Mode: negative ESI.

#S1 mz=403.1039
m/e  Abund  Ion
59.0139  4
203.0826  2
213.0556  3
224.0477  3
240.0429  14  C14H8O4-•
241.0507  100  C14H9O4- loss of C6H10O5
242.0542  8
Ion C20H19O9-, likely [M-H]- of C20H20O9; structure open. (p = 0.99). Collision energy 27.5.
Chance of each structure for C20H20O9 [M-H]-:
- 0.11 Cassiaside, Cc1cc(=O)c2c(O)c3c(OC4OC(CO)C(O)C(O)C4O)cccc3cc2o1
- 0.06 OCC1OC(Oc2ccc3oc(-c4cc(O)cc(O)c4)cc3c2)C(O)C(O)C1O
- 0.05 O=C1c2c(O)cccc2Cc2cc(O)cc(OC3OC(CO)C(O)C(O)C3O)c21
- 0.04 Moracin, OCC1OC(Oc2cc(O)cc(-c3cc4ccc(O)cc4o3)c2)C(O)C(O)C1O
- 0.04 OCC1OC(Oc2cc(O)c3c(ccc4cc(O)c(O)cc43)c2)C(O)C(O)C1O
- 0.70 not listed

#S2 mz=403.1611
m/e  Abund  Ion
59.0138  72  C2H3O2-
71.0139  43  C3H3O2-
85.0296  7  C4H5O2-
89.0245  54  C3H5O3-
99.0451  6  C5H7O2-
101.0244  21  C4H5O3-
113.0245  16  C5H5O3-
119.0351  24  C4H7O4-
135.1179  6  C10H15-
179.0561  5  C6H11O6-
179.1078  46  C11H15O2-
223.0976  100  C12H15O4- loss of C6H12O6
224.1012  6
403.1604  5  C18H27O10- precursor
Ion formula C18H27O10-; adduct and structure open. (p = 1.00). Collision energy 27.5.

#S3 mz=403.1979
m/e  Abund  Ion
59.0139  100  C2H3O2-
71.0139  19  C3H3O2-
73.0295  9  C3H5O2-
85.0295  4  C4H5O2-
89.0246  22  C3H5O3-
101.0245  13  C4H5O3-
113.0245  8  C5H5O3-
119.0352  10  C4H7O4-
161.0458  6  C6H9O5-
179.0564  4  C6H11O6-
197.1185  10  C11H17O3-
241.1085  17  C12H17O5- loss of C7H14O4
343.1764  11  C17H27O7- loss of C2H4O2
403.1997  3  C19H31O9- precursor
Ion formula C19H31O9-; adduct and structure open. (p = 1.00). Collision energy 27.5.

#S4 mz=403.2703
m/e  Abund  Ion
59.0139  4  C2H3O2-
61.9883  6
89.0247  5  C3H5O3-
91.0399  20  C3H7O3-
127.1127  5  C8H15O-
171.1027  5  C9H15O3-
183.1388  6  C11H19O2-
211.1337  30  C12H19O3- loss of C9H20O4
229.1443  22  C12H21O4- loss of C9H18O3
287.0562  5
311.2230  10  C18H31O4- loss of C3H8O3
327.2169  10
329.2334  100  C18H33O5- loss of C3H6O2
330.2370  10
Ion formula C21H39O7-; adduct and structure open. Likely class: Fatty Acyls. (p = 1.00). Collision energy 27.5.

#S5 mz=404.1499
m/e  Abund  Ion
59.0139  18  C2H3O2-
74.0248  40  C2H4NO2-
99.0565  18  C4H7N2O-
128.0356  67  C5H6NO3-
129.1034  18  C6H13N2O-
143.0464  83  C5H7N2O3-
147.0454  25  C9H7O2-
160.0076  24  C5H6NO3S-
164.0719  65  C9H10NO2-
210.0887  17  C9H12N3O3- loss of C7H14O4S
254.0784  31  C10H12N3O5- loss of C6H14O2S
257.1987  41
272.0892  42  C10H14N3O6- loss of C6H12OS
306.0768  100  C10H16N3O6S- loss of C6H10O
Ion C16H26N3O7S-, likely [M-H]- of C16H27N3O7S; structure open. (p = 0.93). Collision energy 27.5.
Chance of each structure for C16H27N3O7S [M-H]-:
- 0.20 CCCC(CC=O)SCC(NC(=O)CCC(N)C(=O)O)C(=O)NCC(=O)O
- 0.80 not listed

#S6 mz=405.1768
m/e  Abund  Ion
59.0138  24  C2H3O2-
71.0138  19  C3H3O2-
73.0295  4  C3H5O2-
85.0297  3  C4H5O2-
89.0245  16  C3H5O3-
101.0246  7  C4H5O3-
113.0247  5  C5H5O3-
119.0351  6  C4H7O4-
163.1129  4  C11H15O-
181.1235  28  C11H17O2-
225.1134  100  C12H17O4- loss of C6H12O6
226.1166  6
405.1761  21  C18H29O10- precursor
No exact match. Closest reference: 12:4+3O fatty acyl hexoside, O=C(O)CC1CCC(=O)C1CC=CCCOC1OC(CO)C(O)C(O)C1O ([M-H]- 387.1661), shifted by +18.0106 (+H2O). That gives C18H29O10-. The link is tentative. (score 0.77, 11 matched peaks). Collision energy 27.5.

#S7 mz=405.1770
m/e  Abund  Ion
57.0345  100  C3H5O-
59.0138  74  C2H3O2-
71.0138  21  C3H3O2-
73.0295  10  C3H5O2-
89.0244  21  C3H5O3-
99.0452  72  C5H7O2-
101.0245  33  C4H5O3-
113.0247  9  C5H5O3-
119.0351  7  C4H7O4-
123.0452  4
125.0245  23  C6H5O3-
143.0350  4
161.0457  5  C6H9O5-
179.0556  5  C6H11O6-
Ion formula C18H29O10-; adduct and structure open. Likely class: Saccharolipids. (p = 1.00). Collision energy 27.5.

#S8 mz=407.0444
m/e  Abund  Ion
69.9151  5
117.0344  6  C8H5O-
154.0425  4
198.0317  3
226.0274  10
254.0226  6
258.0175  5
269.0458  14  C15H9O5- loss of C3H6O4S
297.0405  94  C16H9O6- loss of C2H6O3S
298.0431  11
312.0640  11  C17H12O6-•
327.0874  100  C18H15O6- loss of SO3
328.0915  10
407.0438  13  C18H15O9S- precursor
Ion C18H15O9S-, likely [M-H]- of C18H16O9S; structure open. Likely class: Flavonoids. (p = 0.99). Collision energy 27.5.

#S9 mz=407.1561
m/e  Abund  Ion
57.0345  100  C3H5O-
59.0138  76  C2H3O2-
69.0676  18
71.0139  29  C3H3O2-
73.0296  22  C3H5O2-
73.0407  8
89.0245  14  C3H5O3-
99.0453  63  C5H7O2-
101.0245  44  C4H5O3-
113.0247  19  C5H5O3-
119.0505  9  C8H7O-
123.0455  26  C7H7O2-
125.0246  30  C6H5O3-
161.0454  17  C6H9O5-
Ion formula C17H27O11-; adduct and structure open. (p = 1.00). Collision energy 27.5.

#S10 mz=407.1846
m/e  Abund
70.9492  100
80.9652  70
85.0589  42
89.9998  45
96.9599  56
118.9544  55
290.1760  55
No annotation. Collision energy 27.5.

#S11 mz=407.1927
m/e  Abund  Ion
57.0345  100  C3H5O-
59.0138  77  C2H3O2-
71.0139  15  C3H3O2-
73.0294  5  C3H5O2-
83.0138  5  C4H3O2-
85.0295  9  C4H5O2-
99.0452  82  C5H7O2-
101.0245  36  C4H5O3-
113.0245  7  C5H5O3-
113.0352  4
125.0246  24  C6H5O3-
159.0300  4
161.0459  4
263.1501  30  C12H23O6- loss of C6H8O4
Ion formula C18H31O10-; adduct and structure open. Likely class: Saccharolipids. (p = 1.00). Collision energy 27.5.

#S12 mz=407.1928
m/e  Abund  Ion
57.0345  100  C3H5O-
59.0138  66  C2H3O2-
69.0482  2
69.0523  5
71.0139  10  C3H3O2-
73.0295  6  C3H5O2-
83.0139  4  C4H3O2-
85.0296  8  C4H5O2-
99.0453  67  C5H7O2-
101.0245  31  C4H5O3-
113.0246  6  C5H5O3-
125.0245  18  C6H5O3-
161.0459  3
263.1500  27  C12H23O6- loss of C6H8O4
Ion formula C18H31O10-; adduct and structure open. Likely class: Saccharolipids. (p = 1.00). Collision energy 27.5.

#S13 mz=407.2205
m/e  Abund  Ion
78.9591  72  O3P-
96.9699  5  H2O4P-
152.9959  100  C3H6O5P-
171.0063  3
407.2201  12  C19H36O7P- precursor
Lipid LPA 16:1 (C19H37O7P, [M-H]-); chains and positions are not fixed. (p = 0.97). Collision energy 27.5.

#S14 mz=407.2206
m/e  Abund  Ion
78.9591  100  O3P-
96.9698  9  H2O4P-
152.9960  78  C3H6O5P-
171.0065  57  C3H8O6P-
Lipid LPA 16:1 (C19H37O7P, [M-H]-); chains and positions are not fixed. (p = 0.97). Collision energy 27.5.

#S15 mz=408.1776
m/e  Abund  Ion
96.0092  27  C4H2NO2-
98.0249  16  C4H4NO2-
110.0250  11  C5H4NO2-
113.0358  17  C4H5N2O2-
119.0502  11  C8H7O-
130.0876  47  C6H12NO2-
138.0927  17  C8H12NO-
205.0990  9  C11H13N2O2-
216.0663  9  C12H10NO3- loss of C7H16N2O4
223.1095  10  C11H15N2O3- loss of C8H11NO4
267.0989  10  C12H15N2O5- loss of C7H11NO2
373.1407  100  C19H21N2O6- loss of H2O + NH3
374.1445  12
390.1671  34  C19H24N3O6- loss of H2O
Best formula C19H27N3O7 as [M-H]-; not identified further. Collision energy 27.5.

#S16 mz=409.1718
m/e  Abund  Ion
57.0345  88  C3H5O-
59.0139  100  C2H3O2-
71.0139  31  C3H3O2-
73.0296  9  C3H5O2-
85.0297  10  C4H5O2-
89.0246  9  C3H5O3-
99.0454  75  C5H7O2-
101.0246  40  C4H5O3-
113.0245  10  C5H5O3-
125.0247  28  C6H5O3-
161.0460  13  C6H9O5-
265.1295  34  C11H21O7- loss of C6H8O4
307.1410  9  C13H23O8- loss of C4H6O3
409.1715  10  C17H29O11- precursor
Ion formula C17H29O11-; adduct and structure open. (p = 1.00). Collision energy 27.5.

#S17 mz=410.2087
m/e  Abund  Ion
59.0137  7  C2H3O2-
69.0509  19
72.0089  5  C2H2NO2-
96.9600  5
99.9260  12
115.0878  73  C5H11N2O-
118.0664  16  C8H8N-
125.0723  9  C6H9N2O-
146.0611  14  C9H8NO-
147.0455  25  C9H7O2-
164.0717  69  C9H10NO2-
245.1298  15  C14H17N2O2- loss of C9H11NO2
250.1237  42  C17H16NO- loss of C6H12N2O3
410.2087  100  C23H28N3O4- precursor
Ion formula C23H28N3O4-; adduct and structure open. Likely class: Polypeptides. (p = 1.00). Collision energy 27.5.

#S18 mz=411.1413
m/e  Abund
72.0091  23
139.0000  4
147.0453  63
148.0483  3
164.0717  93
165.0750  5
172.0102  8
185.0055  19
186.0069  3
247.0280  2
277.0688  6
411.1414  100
No annotation. Collision energy 27.5.

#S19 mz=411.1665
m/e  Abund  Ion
59.0139  44  C2H3O2-
71.0139  34  C3H3O2-
85.0296  15  C4H5O2-
89.0244  26  C3H5O3-
96.9603  9
101.0243  16  C4H5O3-
113.0246  18  C5H5O3-
119.0353  9  C4H7O4-
161.1338  100  C12H17-
185.1336  8  C14H17-
187.1131  55  C13H15O-
205.1231  81  C13H17O2-
229.1231  17  C15H17O2- loss of C5H10O7
249.1130  62  C14H17O4- loss of C6H10O5
Ion C20H27O9-, likely [M-H]- of C20H28O9; structure open. (p = 0.98). Collision energy 27.5.

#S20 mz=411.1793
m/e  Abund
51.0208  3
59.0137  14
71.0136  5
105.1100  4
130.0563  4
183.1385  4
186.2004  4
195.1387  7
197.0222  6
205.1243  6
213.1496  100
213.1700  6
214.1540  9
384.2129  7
Unassigned. Collision energy 27.5.

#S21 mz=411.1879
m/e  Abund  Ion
55.0189  9  C3H3O-
59.0139  36  C2H3O2-
71.0139  79  C3H3O2-
73.0296  38  C3H5O2-
83.0139  17  C4H3O2-
85.0296  40  C4H5O2-
89.0246  17  C3H5O3-
99.0089  16  C4H3O3-
101.0246  68  C4H5O3-
113.0247  30  C5H5O3-
161.0459  36  C6H9O5-
279.1452  100  C12H23O7- loss of C5H8O4
280.1482  8
411.1876  74  C17H31O11- precursor
Ion C17H31O11-, likely [M-H]- of C17H32O11; structure open. Likely class: Fatty Acyls. (p = 0.98). Collision energy 27.5.

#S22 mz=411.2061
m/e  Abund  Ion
79.9575  2
96.9602  100  HO4S-
411.2067  40  C18H35O8S- precursor
Ion formula C18H35O8S-; adduct and structure open. (p = 0.94). Collision energy 27.5.

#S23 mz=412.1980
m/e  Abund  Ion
57.0348  8  C3H5O-
59.0138  100  C2H3O2-
60.0170  8
71.0137  19  C3H3O2-
73.0295  9  C3H5O2-
86.9096  7
96.9605  11
101.0244  9  C4H5O3-
113.0248  10  C5H5O3-
129.0668  8
130.0872  23  C6H12NO2-
133.0299  23  C8H5O2-
135.0450  15  C8H7O2-
161.0247  55  C9H5O3-
Best ion formula, uncertain: C20H30NO8-. (p = 0.61). Collision energy 27.5.

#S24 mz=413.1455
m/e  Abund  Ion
55.0183  7  C3H3O-
59.0139  45  C2H3O2-
71.0138  65  C3H3O2-
73.0295  9  C3H5O2-
89.0245  73  C3H5O3-
97.0299  10  C5H5O2-
99.0089  12  C4H3O3-
101.0247  12  C4H5O3-
119.0504  100  C8H7O-
125.0242  33  C6H5O3-
149.0454  11  C5H9O5-
233.0667  28  C9H13O7- loss of C10H12O3
293.0876  32  C11H17O9- loss of C8H8O
Ion formula C19H25O10-; adduct and structure open. Likely class: Organooxygen compounds. (p = 1.00). Collision energy 27.5.

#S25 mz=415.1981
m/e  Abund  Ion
58.0061  8
59.0139  100  C2H3O2-
69.0911  32
69.0953  8
71.0139  68  C3H3O2-
85.0295  13  C4H5O2-
89.0245  93  C3H5O3-
99.0454  19  C5H7O2-
101.0246  34  C4H5O3-
113.0246  29  C5H5O3-
119.0354  39  C4H7O4-
143.0351  8  C6H7O4-
179.0560  11  C6H11O6-
235.1339  77  C14H19O3- loss of C6H12O6
Level 3: related to the [M-H]- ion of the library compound, CC1=C(COC2OC(CO)C(O)C(O)C2O)C(C(CO)C(=O)O)CC1, with +C4H6 (+54.0470 Da). That gives C20H32O9 ([M-H]-). The link is tentative. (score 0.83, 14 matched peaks). Collision energy 27.5.

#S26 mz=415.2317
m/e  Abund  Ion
74.9908  3
77.0067  69  C2H5OS-
163.1132  3
187.1123  3
280.1483  2
337.2175  100  C23H29O2- loss of C2H6OS
338.2210  12
415.2314  12  C25H35O3S- precursor
Ion formula C25H35O3S-; adduct and structure open. (p = 0.92). Collision energy 27.5.

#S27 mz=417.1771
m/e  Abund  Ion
59.0139  100  C2H3O2-
71.0139  29  C3H3O2-
73.0295  4
74.0249  5
85.0297  8  C4H5O2-
89.0246  24  C3H5O3-
101.0246  17  C4H5O3-
113.0247  13  C5H5O3-
119.0351  11  C4H7O4-
143.0350  4
161.0460  19  C6H9O5-
177.0921  7  C11H13O2-
179.0563  6  C6H11O6-
357.1561  22  C17H25O8- loss of C2H4O2
Ion formula C19H29O10-; adduct and structure open. (p = 1.00). Collision energy 27.5.

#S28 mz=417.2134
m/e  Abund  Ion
59.0139  100  C2H3O2-
71.0138  71  C3H3O2-
72.9931  7  C2HO3-
85.0296  10  C4H5O2-
89.0245  98  C3H5O3-
95.0138  7  C5H3O2-
99.0453  26  C5H7O2-
101.0245  38  C4H5O3-
113.0244  29  C5H5O3-
119.0351  41  C4H7O4-
143.0354  6  C6H7O4-
179.0565  12  C6H11O6-
237.1497  84  C14H21O3- loss of C6H12O6
238.1535  8
Ion formula C20H33O9-; adduct and structure open. (p = 1.00). Collision energy 27.5.

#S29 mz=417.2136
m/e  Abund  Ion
57.0345  28  C3H5O-
59.0138  25  C2H3O2-
71.0139  10  C3H3O2-
87.0089  100  C3H3O3-
96.9602  8
99.0452  17  C5H7O2-
101.0245  9  C4H5O3-
115.0767  10  C6H11O2-
138.0326  16  C7H6O3-•
283.2281  8  C17H31O3- loss of C3H2O6
311.2228  8  C18H31O4- loss of C2H2O5
313.2017  14
337.2020  45  C19H29O5- loss of CH4O4
417.2130  56  C20H33O9- precursor
Best ion formula, uncertain: C20H33O9-. (p = 0.83). Collision energy 27.5.

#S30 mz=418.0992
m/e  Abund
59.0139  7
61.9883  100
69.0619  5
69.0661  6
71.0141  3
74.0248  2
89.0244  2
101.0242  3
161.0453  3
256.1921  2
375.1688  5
Unassigned. Collision energy 27.5.
